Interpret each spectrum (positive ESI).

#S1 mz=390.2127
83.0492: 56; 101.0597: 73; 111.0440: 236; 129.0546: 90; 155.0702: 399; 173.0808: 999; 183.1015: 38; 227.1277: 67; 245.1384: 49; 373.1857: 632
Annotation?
Likely formula C18H28O8 ([M+NH4]+, ion C18H32NO8+). Class: Carboxylic acids and derivatives. Estimated probability 1.00. RT = 8.8 min.
Peak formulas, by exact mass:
- m/z 373.1857 C18H29O8+
- m/z 245.1384 C12H21O5+
- m/z 227.1277 C12H19O4+
- m/z 173.0808 C8H13O4+
- m/z 155.0702 C8H11O3+
- m/z 111.0440 C6H7O2+
- m/z 101.0597 C5H9O2+
- m/z 83.0492 C5H7O+
Possible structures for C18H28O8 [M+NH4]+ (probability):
- O=C1CCCCC(=O)OCCOC(=O)CCCCC(=O)OCCCCO1 (in silico): 0.11
- not listed: 0.89

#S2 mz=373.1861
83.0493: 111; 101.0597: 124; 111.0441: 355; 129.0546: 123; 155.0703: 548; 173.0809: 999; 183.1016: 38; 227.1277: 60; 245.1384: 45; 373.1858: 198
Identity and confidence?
Ion formula C18H29O8+; adduct and structure open. Estimated probability 0.92. RT = 8.8 min.
Peak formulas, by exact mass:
- m/z 373.1858 C18H29O8+ precursor
- m/z 245.1384 C12H21O5+
- m/z 227.1277 C12H19O4+
- m/z 173.0809 C8H13O4+
- m/z 155.0703 C8H11O3+
- m/z 111.0441 C6H7O2+
- m/z 101.0597 C5H9O2+
- m/z 83.0493 C5H7O+

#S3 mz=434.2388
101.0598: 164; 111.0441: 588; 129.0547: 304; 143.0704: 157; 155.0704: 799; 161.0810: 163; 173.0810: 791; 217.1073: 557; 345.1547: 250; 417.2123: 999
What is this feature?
Likely formula C20H32O9 ([M+NH4]+, ion C20H36NO9+). Estimated probability 0.97. RT = 8.8 min.
Peak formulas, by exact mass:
- m/z 417.2123 C20H33O9+
- m/z 345.1547 C16H25O8+
- m/z 217.1073 C10H17O5+
- m/z 173.0810 C8H13O4+
- m/z 161.0810 C7H13O4+
- m/z 155.0704 C8H11O3+
- m/z 143.0704 C7H11O3+
- m/z 111.0441 C6H7O2+
- m/z 101.0598 C5H9O2+

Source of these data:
Source given for the study: environmental samples
Acquired on: Q Exactive
Study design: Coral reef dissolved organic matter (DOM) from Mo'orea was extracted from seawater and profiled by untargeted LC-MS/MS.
Setting: coral reef, Mo'orea
Method: Q Exactive LC-MS/MS, PPL extract
Material: seawater DOM (PPL extract)
Dataset: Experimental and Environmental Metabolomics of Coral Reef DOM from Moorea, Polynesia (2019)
